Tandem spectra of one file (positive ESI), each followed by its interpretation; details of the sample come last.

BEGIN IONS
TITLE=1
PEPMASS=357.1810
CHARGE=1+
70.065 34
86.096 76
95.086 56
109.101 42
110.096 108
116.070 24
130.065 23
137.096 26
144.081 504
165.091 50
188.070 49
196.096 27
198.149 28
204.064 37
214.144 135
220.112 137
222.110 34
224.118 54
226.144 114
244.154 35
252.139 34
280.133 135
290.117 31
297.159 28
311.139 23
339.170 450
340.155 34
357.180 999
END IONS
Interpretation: Ion C20H25N2O4+, likely [M+H]+ of C20H24N2O4; structure open. It comes off at 3.2 min.
Peak assignments: 357.180 precursor; 339.170 C20H23N2O3+ (loss of H2O); 311.139 C18H19N2O3+ (loss of C2H6O); 297.159 C18H21N2O2+ (loss of C2H4O2); 290.117 C19H16NO2+ (loss of CH9NO2); 280.133 C18H18NO2+ (loss of C2H7NO2); 252.139 C17H18NO+ (loss of C3H7NO3); 226.144 C12H20NO3+ (loss of C8H5NO); 220.112 C16H14N+ (loss of C4H11NO4); 214.144 C11H20NO3+ (loss of C9H5NO); 198.149 C11H20NO2+ (loss of C9H5NO2); 196.096 C10H14NO3+ (loss of C10H11NO); 188.070 C11H10NO2+ (loss of C9H15NO2); 165.091 C10H13O2+ (loss of C10H12N2O2); 144.081 C10H10N+; 137.096 C9H13O+; 130.065 C9H8N+; 116.070 C5H10NO2+; 110.096 C7H12N+; 109.101 C8H13+; 95.086 C7H11+; 86.096 C5H12N+; 70.065 C4H8N+

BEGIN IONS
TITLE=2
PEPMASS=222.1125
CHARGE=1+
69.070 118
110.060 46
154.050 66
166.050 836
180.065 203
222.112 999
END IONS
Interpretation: The ion is C12H16NO3+. It comes off at 3.3 min.
Peak assignments: 222.112 precursor; 180.065 C9H10NO3+ (loss of C3H6); 166.050 C8H8NO3+ (loss of C4H8); 154.050 C7H8NO3+ (loss of C5H8); 110.060 C6H8NO+ (loss of C6H8O2); 69.070 C5H9+ (loss of C7H7NO3)

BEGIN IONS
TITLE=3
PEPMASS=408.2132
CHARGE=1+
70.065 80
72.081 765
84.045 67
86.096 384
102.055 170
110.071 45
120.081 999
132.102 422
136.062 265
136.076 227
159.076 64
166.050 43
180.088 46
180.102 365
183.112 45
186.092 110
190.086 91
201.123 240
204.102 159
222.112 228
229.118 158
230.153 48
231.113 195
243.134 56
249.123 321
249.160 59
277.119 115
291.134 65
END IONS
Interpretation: Ion C20H30N3O6+, likely [M+H]+ of C20H29N3O6; structure open. It comes off at 3.2 min.
Peak assignments: 291.134 C15H19N2O4+ (loss of C5H11NO2); 277.119 C14H17N2O4+ (loss of C6H13NO2); 249.160 C14H21N2O2+ (loss of C6H9NO4); 249.123 C13H17N2O3+ (loss of C7H13NO3); 243.134 C11H19N2O4+ (loss of C9H11NO2); 231.113 C13H15N2O2+ (loss of C7H15NO4); 230.153 C15H20NO+ (loss of C5H10N2O5); 229.118 C10H17N2O4+ (loss of C10H13NO2); 222.112 C12H16NO3+ (loss of C8H14N2O3); 204.102 C12H14NO2+; 201.123 C9H17N2O3+; 190.086 C11H12NO2+; 186.092 C12H12NO+; 183.112 C9H15N2O2+; 180.102 C10H14NO2+; 166.050 C8H8NO3+; 159.076 C6H11N2O3+; 136.076 C8H10NO+; 132.102 C6H14NO2+; 120.081 C8H10N+; 110.071 C5H8N3+; 102.055 C4H8NO2+; 86.096 C5H12N+; 84.045 C4H6NO+; 72.081 C4H10N+; 70.065 C4H8N+

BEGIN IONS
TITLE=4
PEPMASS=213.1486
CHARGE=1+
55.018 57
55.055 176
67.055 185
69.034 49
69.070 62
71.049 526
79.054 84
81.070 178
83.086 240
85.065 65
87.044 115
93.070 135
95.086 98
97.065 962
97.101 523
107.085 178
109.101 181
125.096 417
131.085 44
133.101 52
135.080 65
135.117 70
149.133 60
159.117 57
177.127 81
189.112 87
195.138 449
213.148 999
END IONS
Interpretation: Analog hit: 12-Hydroxy lauric acid | O=C(O)CCCCCCCCCCCO | [M+H-H2O]+ | delta +13.9793 | +O -H2. 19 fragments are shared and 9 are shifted. That gives C12H21O3+. The link is tentative. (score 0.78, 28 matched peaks). It comes off at 3.4 min.
Peak assignments: 213.148 precursor; 195.138 C12H19O2+ (loss of H2O); 177.127 C12H17O+ (loss of 2 H2O); 135.080 C9H11O+ (loss of C3H10O2); 125.096 C8H13O+ (loss of C4H8O2); 109.101 C8H13+ (loss of C4H8O3); 107.085 C8H11+ (loss of C4H10O3); 97.101 C7H13+ (loss of C5H8O3); 97.065 C6H9O+ (loss of C6H12O2); 95.086 C7H11+ (loss of C5H10O3); 93.070 C7H9+ (loss of C5H12O3); 87.044 C4H7O2+ (loss of C8H14O); 85.065 C5H9O+ (loss of C7H12O2); 83.086 C6H11+ (loss of C6H10O3); 81.070 C6H9+ (loss of C6H12O3); 79.054 C6H7+ (loss of C6H14O3); 71.049 C4H7O+ (loss of C8H14O2); 69.070 C5H9+ (loss of C7H12O3); 69.034 C4H5O+ (loss of C8H16O2); 67.055 C5H7+ (loss of C7H14O3); 55.055 C4H7+ (loss of C8H14O3); 55.018 C3H3O+ (loss of C9H18O2)

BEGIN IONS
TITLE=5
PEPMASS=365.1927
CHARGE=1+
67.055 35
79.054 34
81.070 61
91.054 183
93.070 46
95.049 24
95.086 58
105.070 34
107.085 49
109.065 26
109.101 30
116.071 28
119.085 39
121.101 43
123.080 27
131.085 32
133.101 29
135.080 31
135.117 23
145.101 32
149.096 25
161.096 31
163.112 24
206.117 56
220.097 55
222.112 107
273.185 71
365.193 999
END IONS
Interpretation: Ion C18H30NaO6+, likely [M+Na]+ of C18H30O6; structure open. It comes off at 3.7 min.
Peak assignments: 365.193 precursor; 273.185 C18H25O2+ (loss of H5NaO4); 163.112 C11H15O+; 161.096 C11H13O+; 149.096 C10H13O+; 145.101 C11H13+; 135.080 C9H11O+; 131.085 C10H11+; 123.080 C8H11O+; 119.085 C9H11+; 109.101 C8H13+; 109.065 C7H9O+; 107.085 C8H11+; 105.070 C8H9+; 95.086 C7H11+; 95.049 C6H7O+; 93.070 C7H9+; 91.054 C7H7+; 81.070 C6H9+; 79.054 C6H7+; 67.055 C5H7+

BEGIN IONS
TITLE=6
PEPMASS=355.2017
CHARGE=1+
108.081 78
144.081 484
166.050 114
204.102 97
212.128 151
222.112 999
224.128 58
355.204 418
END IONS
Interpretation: The ion is C21H27N2O3+. It comes off at 3.1 min.
Peak assignments: 355.204 precursor; 224.128 C12H18NO3+ (loss of C9H9N); 222.112 C12H16NO3+ (loss of C9H11N); 212.128 C11H18NO3+ (loss of C10H9N); 204.102 C12H14NO2+ (loss of C9H13NO); 166.050 C8H8NO3+ (loss of C13H19N); 144.081 C10H10N+; 108.081 C7H10N+

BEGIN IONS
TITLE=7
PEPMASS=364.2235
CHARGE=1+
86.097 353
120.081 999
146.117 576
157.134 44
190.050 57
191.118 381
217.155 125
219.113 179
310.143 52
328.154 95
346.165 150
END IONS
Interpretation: Ion C19H30N3O4+, likely [M+H]+ of C19H29N3O4; structure open. It comes off at 3.6 min.
Ranked candidates for C19H29N3O4 [M+H]+: 14% COC(=O)C(CC(C)C)NC(=O)C(Cc1ccccc1)NC(=O)C(C)N (in silico); 86% something else
Peak assignments: 219.113 C12H15N2O2+ (loss of C7H15NO2); 217.155 C10H21N2O3+ (loss of C9H9NO); 191.118 C11H15N2O+ (loss of C8H15NO3); 190.050 C10H8NO3+ (loss of C9H22N2O); 157.134 C8H17N2O+; 146.117 C7H16NO2+; 120.081 C8H10N+; 86.097 C5H12N+

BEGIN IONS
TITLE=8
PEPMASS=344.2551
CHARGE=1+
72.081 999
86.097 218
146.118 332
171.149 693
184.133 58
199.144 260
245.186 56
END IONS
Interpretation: Ion C17H34N3O4+, likely [M+H]+ of C17H33N3O4; structure open. It comes off at 3.3 min.
Ranked candidates for C17H33N3O4 [M+H]+: 10% CCC(C)C(NC(=O)C(NC(=O)C(N)C(C)C)C(C)C)C(=O)OC (in silico); 90% something else
Peak assignments: 245.186 C12H25N2O3+ (loss of C5H9NO); 199.144 C10H19N2O2+ (loss of C7H15NO2); 184.133 C10H18NO2+ (loss of C7H16N2O2); 171.149 C9H19N2O+ (loss of C8H15NO3); 146.118 C7H16NO2+ (loss of C10H18N2O2); 86.097 C5H12N+; 72.081 C4H10N+

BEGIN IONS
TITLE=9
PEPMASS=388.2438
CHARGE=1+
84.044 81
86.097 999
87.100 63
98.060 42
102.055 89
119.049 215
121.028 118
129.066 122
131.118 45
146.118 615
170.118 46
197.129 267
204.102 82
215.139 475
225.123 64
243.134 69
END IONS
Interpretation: Ion C18H34N3O6+, likely [M+H]+ of C18H33N3O6; structure open. Likely class: Polypeptides. It comes off at 3.3 min.
Peak assignments: 243.134 C11H19N2O4+ (loss of C7H15NO2); 225.123 C11H17N2O3+ (loss of C7H17NO3); 215.139 C10H19N2O3+ (loss of C8H15NO3); 204.102 C12H14NO2+ (loss of C6H20N2O4); 197.129 C10H17N2O2+ (loss of C8H17NO4); 170.118 C9H16NO2+; 146.118 C7H16NO2+; 131.118 C6H15N2O+; 129.066 C5H9N2O2+; 121.028 C7H5O2+; 119.049 C8H7O+; 102.055 C4H8NO2+; 98.060 C5H8NO+; 86.097 C5H12N+; 84.044 C4H6NO+

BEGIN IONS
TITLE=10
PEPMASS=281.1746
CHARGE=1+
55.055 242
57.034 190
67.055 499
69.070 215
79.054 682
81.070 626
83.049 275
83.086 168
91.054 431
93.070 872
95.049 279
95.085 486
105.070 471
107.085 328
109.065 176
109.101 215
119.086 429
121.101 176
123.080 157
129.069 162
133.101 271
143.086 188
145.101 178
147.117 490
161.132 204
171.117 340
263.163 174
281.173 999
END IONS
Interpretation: Level 3: related to the [M+H]+ ion of Sterebin A, CC(=O)C=CC1C(C)(O)C(O)C(O)C2C(C)(C)CCCC21C, with -C2H6 (-30.0470 Da). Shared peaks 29, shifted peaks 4. That gives C16H24O4 ([M+H]+). The formula is firmer than the structure. It comes off at 3.7 min.
Peak assignments: 281.173 precursor; 171.117 C13H15+ (loss of C3H10O4); 145.101 C11H13+ (loss of C5H12O4); 143.086 C11H11+ (loss of C5H14O4); 129.069 C10H9+ (loss of C6H16O4); 123.080 C8H11O+ (loss of C8H14O3); 119.086 C9H11+ (loss of C7H14O4); 109.101 C8H13+ (loss of C8H12O4); 109.065 C7H9O+ (loss of C9H16O3); 107.085 C8H11+ (loss of C8H14O4); 105.070 C8H9+ (loss of C8H16O4); 95.085 C7H11+ (loss of C9H14O4); 95.049 C6H7O+ (loss of C10H18O3); 93.070 C7H9+ (loss of C9H16O4); 91.054 C7H7+ (loss of C9H18O4); 83.086 C6H11+ (loss of C10H14O4); 83.049 C5H7O+ (loss of C11H18O3); 81.070 C6H9+; 79.054 C6H7+; 69.070 C5H9+; 67.055 C5H7+; 57.034 C3H5O+; 55.055 C4H7+

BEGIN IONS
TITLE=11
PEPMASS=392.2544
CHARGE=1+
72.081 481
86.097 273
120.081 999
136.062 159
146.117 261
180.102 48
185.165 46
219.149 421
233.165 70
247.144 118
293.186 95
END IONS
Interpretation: Ion C21H34N3O4+, likely [M+H]+ of C21H33N3O4; structure open. It comes off at 3.8 min.
Peak assignments: 293.186 C16H25N2O3+ (loss of C5H9NO); 247.144 C14H19N2O2+ (loss of C7H15NO2); 233.165 C14H21N2O+ (loss of C7H13NO3); 219.149 C13H19N2O+ (loss of C8H15NO3); 185.165 C10H21N2O+; 180.102 C10H14NO2+; 146.117 C7H16NO2+; 120.081 C8H10N+; 86.097 C5H12N+; 72.081 C4H10N+

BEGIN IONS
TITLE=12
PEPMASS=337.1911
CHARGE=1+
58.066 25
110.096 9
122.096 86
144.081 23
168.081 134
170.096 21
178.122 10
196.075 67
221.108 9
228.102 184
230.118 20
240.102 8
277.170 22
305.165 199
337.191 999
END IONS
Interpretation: The ion is C21H25N2O2+. Likely class: Plumeran-type alkaloids. It comes off at 3.7 min.
Peak assignments: 337.191 precursor; 305.165 C20H21N2O+ (loss of CH4O); 277.170 C19H21N2+ (loss of C2H4O2); 240.102 C15H14NO2+ (loss of C6H11N); 230.118 C14H16NO2+ (loss of C7H9N); 228.102 C14H14NO2+ (loss of C7H11N); 221.108 C15H13N2+ (loss of C6H12O2); 196.075 C13H10NO+ (loss of C8H15NO); 178.122 C11H16NO+ (loss of C10H9NO); 170.096 C12H12N+ (loss of C9H13NO2); 168.081 C12H10N+ (loss of C9H15NO2); 144.081 C10H10N+ (loss of C11H15NO2); 122.096 C8H12N+; 110.096 C7H12N+; 58.066 C3H8N+

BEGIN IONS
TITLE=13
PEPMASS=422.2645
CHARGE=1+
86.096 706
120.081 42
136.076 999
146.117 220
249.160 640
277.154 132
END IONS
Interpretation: Ion C22H36N3O5+, likely [M+H]+ of C22H35N3O5; structure open. It comes off at 3.7 min.
Peak assignments: 277.154 C15H21N2O3+ (loss of C7H15NO2); 249.160 C14H21N2O2+ (loss of C8H15NO3); 146.117 C7H16NO2+; 136.076 C8H10NO+; 120.081 C8H10N+; 86.096 C5H12N+

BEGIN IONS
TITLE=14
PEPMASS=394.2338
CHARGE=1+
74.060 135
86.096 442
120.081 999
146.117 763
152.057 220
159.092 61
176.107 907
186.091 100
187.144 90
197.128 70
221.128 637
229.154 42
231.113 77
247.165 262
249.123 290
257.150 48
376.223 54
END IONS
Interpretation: Ion C20H32N3O5+, likely [M+H]+ of C20H31N3O5; structure open. It comes off at 3.6 min.
Ranked candidates for C20H31N3O5 [M+H]+: 9% COC(=O)C(CC(C)C)NC(=O)C(NC(=O)C(N)Cc1ccccc1)C(C)O (in silico); 5% CCC(C)C(NC(=O)C(NC(=O)C(N)Cc1ccccc1)C(C)O)C(=O)OC (in silico); 86% something else
Peak assignments: 376.223 C20H30N3O4+ (loss of H2O); 257.150 C12H21N2O4+ (loss of C8H11NO); 249.123 C13H17N2O3+ (loss of C7H15NO2); 247.165 C11H23N2O4+ (loss of C9H9NO); 231.113 C13H15N2O2+ (loss of C7H17NO3); 229.154 C11H21N2O3+ (loss of C9H11NO2); 221.128 C12H17N2O2+ (loss of C8H15NO3); 197.128 C10H17N2O2+ (loss of C10H15NO3); 187.144 C9H19N2O2+; 186.091 C12H12NO+; 176.107 C11H14NO+; 159.092 C10H11N2+; 146.117 C7H16NO2+; 120.081 C8H10N+; 86.096 C5H12N+; 74.060 C3H8NO+

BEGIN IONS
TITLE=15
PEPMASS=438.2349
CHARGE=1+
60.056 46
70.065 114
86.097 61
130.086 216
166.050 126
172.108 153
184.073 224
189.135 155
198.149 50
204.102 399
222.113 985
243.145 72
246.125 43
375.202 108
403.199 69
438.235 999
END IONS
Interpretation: Ion C20H32N5O6+, likely [M+H]+ of C20H31N5O6; structure open. It comes off at 3.2 min.
Peak assignments: 438.235 precursor; 403.199 C20H27N4O5+ (loss of H2O + NH3); 375.202 C19H27N4O4+ (loss of CH5NO2); 246.125 C13H16N3O2+ (loss of C7H16N2O4); 243.145 C10H19N4O3+ (loss of C10H13NO3); 222.113 C12H16NO3+; 204.102 C12H14NO2+; 198.149 C11H20NO2+; 189.135 C7H17N4O2+; 184.073 C9H12O4+•; 172.108 C7H14N3O2+; 166.050 C8H8NO3+; 130.086 C6H12NO2+; 86.097 C5H12N+; 70.065 C4H8N+

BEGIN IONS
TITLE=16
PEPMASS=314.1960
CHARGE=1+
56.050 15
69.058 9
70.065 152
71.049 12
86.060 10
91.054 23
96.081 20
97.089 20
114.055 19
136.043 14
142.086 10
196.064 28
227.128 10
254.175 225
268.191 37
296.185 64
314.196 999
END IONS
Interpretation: The ion is C16H28NO5+. It comes off at 3.1 min.
Peak assignments: 314.196 precursor; 296.185 C16H26NO4+ (loss of H2O); 268.191 C15H26NO3+ (loss of CH2O2); 254.175 C14H24NO3+ (loss of C2H4O2); 227.128 C12H19O4+ (loss of C4H9NO); 142.086 C7H12NO2+ (loss of C9H16O3); 114.055 C5H8NO2+; 96.081 C6H10N+; 91.054 C7H7+; 86.060 C4H8NO+; 71.049 C4H7O+; 70.065 C4H8N+; 56.050 C3H6N+

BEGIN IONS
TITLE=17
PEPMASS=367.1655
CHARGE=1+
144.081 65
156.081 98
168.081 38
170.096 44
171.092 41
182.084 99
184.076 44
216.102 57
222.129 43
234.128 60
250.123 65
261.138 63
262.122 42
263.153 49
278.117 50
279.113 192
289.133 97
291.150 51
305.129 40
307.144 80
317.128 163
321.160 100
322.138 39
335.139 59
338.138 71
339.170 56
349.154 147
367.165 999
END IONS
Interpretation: Ion C21H23N2O4+, likely [M+H]+ of C21H22N2O4; structure open. It comes off at 3.2 min.
Ranked candidates for C21H22N2O4 [M+H]+: 7% CC=C1COC(O)C2(C(=O)OC)C1CC1=NCCc3c1n2c1ccccc31; 4% CC=C1C[N+]2([O-])CCC34C(=Nc5ccccc53)C2CC1C4(C=O)C(=O)OC; 4% picralinal, CC=C1CN2C3CC45c6ccccc6NC4(O3)C2CC1C5(C=O)C(=O)OC; 85% something else
Peak assignments: 367.165 precursor; 349.154 C21H21N2O3+ (loss of H2O); 339.170 C20H23N2O3+ (loss of CO); 338.138 C20H20NO4+ (loss of CH3N); 335.139 C20H19N2O3+ (loss of CH4O); 321.160 C20H21N2O2+ (loss of CH2O2); 317.128 C20H17N2O2+ (loss of CH6O2); 307.144 C19H19N2O2+ (loss of C2H4O2); 305.129 C19H17N2O2+ (loss of C2H6O2); 291.150 C19H19N2O+ (loss of C2H4O3); 289.133 C19H17N2O+ (loss of C2H6O3); 279.113 C17H15N2O2+ (loss of C4H8O2); 278.117 C18H16NO2+ (loss of C3H7NO2); 263.153 C18H19N2+ (loss of C3H4O4); 262.122 C18H16NO+ (loss of C3H7NO3); 261.138 C18H17N2+ (loss of C3H6O4); 250.123 C17H16NO+ (loss of C4H7NO3); 234.128 C17H16N+ (loss of C4H7NO4); 216.102 C13H14NO2+ (loss of C8H9NO2); 184.076 C12H10NO+ (loss of C9H13NO3); 182.084 C12H10N2+•; 171.092 C11H11N2+ (loss of C10H12O4); 170.096 C12H12N+ (loss of C9H11NO4); 168.081 C12H10N+ (loss of C9H13NO4); 156.081 C11H10N+; 144.081 C10H10N+

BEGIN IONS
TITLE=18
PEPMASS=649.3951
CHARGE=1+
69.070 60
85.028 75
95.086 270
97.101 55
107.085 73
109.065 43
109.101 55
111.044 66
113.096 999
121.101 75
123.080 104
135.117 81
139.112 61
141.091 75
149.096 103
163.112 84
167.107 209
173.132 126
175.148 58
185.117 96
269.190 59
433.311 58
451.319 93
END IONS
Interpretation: The ion is C36H57O10+. It comes off at 3.6 min.
Peak assignments: 451.319 C30H43O3+ (loss of C6H14O7); 269.190 C19H25O+; 185.117 C10H17O3+; 175.148 C13H19+; 173.132 C13H17+; 167.107 C10H15O2+; 163.112 C11H15O+; 149.096 C10H13O+; 141.091 C8H13O2+; 139.112 C9H15O+; 123.080 C8H11O+; 113.096 C7H13O+; 111.044 C6H7O2+; 109.101 C8H13+; 109.065 C7H9O+; 107.085 C8H11+; 97.101 C7H13+; 95.086 C7H11+; 85.028 C4H5O2+; 69.070 C5H9+

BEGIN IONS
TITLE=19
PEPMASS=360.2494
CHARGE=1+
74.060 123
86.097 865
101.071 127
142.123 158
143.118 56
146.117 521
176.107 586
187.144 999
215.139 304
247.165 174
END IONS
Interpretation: Ion C17H34N3O5+, likely [M+H]+ of C17H33N3O5; structure open. It comes off at 3.3 min.
Peak assignments: 247.165 C11H23N2O4+ (loss of C6H11NO); 215.139 C10H19N2O3+ (loss of C7H15NO2); 187.144 C9H19N2O2+ (loss of C8H15NO3); 176.107 C11H14NO+ (loss of C6H20N2O4); 146.117 C7H16NO2+; 143.118 C7H15N2O+; 142.123 C8H16NO+; 101.071 C4H9N2O+; 86.097 C5H12N+; 74.060 C3H8NO+

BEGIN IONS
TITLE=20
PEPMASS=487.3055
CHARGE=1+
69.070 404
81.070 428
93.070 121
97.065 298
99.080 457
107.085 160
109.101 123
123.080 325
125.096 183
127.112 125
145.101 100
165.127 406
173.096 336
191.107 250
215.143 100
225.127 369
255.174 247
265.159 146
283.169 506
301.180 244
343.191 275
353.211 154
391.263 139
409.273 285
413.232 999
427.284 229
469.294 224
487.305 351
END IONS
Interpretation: The ion is C29H43O6+. Likely class: Steroids and steroid derivatives. It comes off at 3.5 min.
Peak assignments: 487.305 precursor; 469.294 C29H41O5+ (loss of H2O); 427.284 C27H39O4+ (loss of C2H4O2); 413.232 C25H33O5+ (loss of C4H10O); 409.273 C27H37O3+ (loss of C2H6O3); 391.263 C27H35O2+ (loss of C2H8O4); 353.211 C23H29O3+ (loss of C6H14O3); 343.191 C21H27O4+ (loss of C8H16O2); 301.180 C19H25O3+ (loss of C10H18O3); 283.169 C19H23O2+; 265.159 C19H21O+; 255.174 C18H23O+; 225.127 C16H17O+; 215.143 C15H19O+; 191.107 C12H15O2+; 173.096 C12H13O+; 165.127 C11H17O+; 145.101 C11H13+; 127.112 C8H15O+; 125.096 C8H13O+; 123.080 C8H11O+; 109.101 C8H13+; 107.085 C8H11+; 99.080 C6H11O+; 97.065 C6H9O+; 93.070 C7H9+; 81.070 C6H9+; 69.070 C5H9+

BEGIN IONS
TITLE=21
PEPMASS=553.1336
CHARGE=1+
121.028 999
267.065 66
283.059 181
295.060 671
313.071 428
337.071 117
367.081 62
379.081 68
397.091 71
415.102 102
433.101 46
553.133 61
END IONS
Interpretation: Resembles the [M+H]+ spectrum of Vitexin 2''-O-p-coumarate (O=C(C=Cc1ccc(O)cc1)OC1C(c2c(O)cc(O)c3c(=O)cc(-c4ccc(O)cc4)oc23)OC(CO)C(O)C1O, m/z 579.1497); the precursor differs by -C2H2. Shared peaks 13, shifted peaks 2. So [M+H]+ of C28H24O12. The formula is firmer than the structure. It comes off at 3.6 min.
Peak assignments: 553.133 precursor; 415.102 C21H19O9+ (loss of C7H6O3); 397.091 C21H17O8+ (loss of C7H8O4); 379.081 C21H15O7+ (loss of C7H10O5); 367.081 C20H15O7+ (loss of C8H10O5); 337.071 C19H13O6+; 313.071 C17H13O6+; 295.060 C17H11O5+; 267.065 C16H11O4+; 121.028 C7H5O2+

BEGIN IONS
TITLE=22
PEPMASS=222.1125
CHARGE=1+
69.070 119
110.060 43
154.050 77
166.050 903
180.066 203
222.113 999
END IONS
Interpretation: The ion is C12H16NO3+. It comes off at 3.7 min.
Peak assignments: 222.113 precursor; 180.066 C9H10NO3+ (loss of C3H6); 166.050 C8H8NO3+ (loss of C4H8); 154.050 C7H8NO3+ (loss of C5H8); 110.060 C6H8NO+ (loss of C6H8O2); 69.070 C5H9+ (loss of C7H7NO3)

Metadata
Source given for the study: environmental samples
Acquired on: Q Exactive
Study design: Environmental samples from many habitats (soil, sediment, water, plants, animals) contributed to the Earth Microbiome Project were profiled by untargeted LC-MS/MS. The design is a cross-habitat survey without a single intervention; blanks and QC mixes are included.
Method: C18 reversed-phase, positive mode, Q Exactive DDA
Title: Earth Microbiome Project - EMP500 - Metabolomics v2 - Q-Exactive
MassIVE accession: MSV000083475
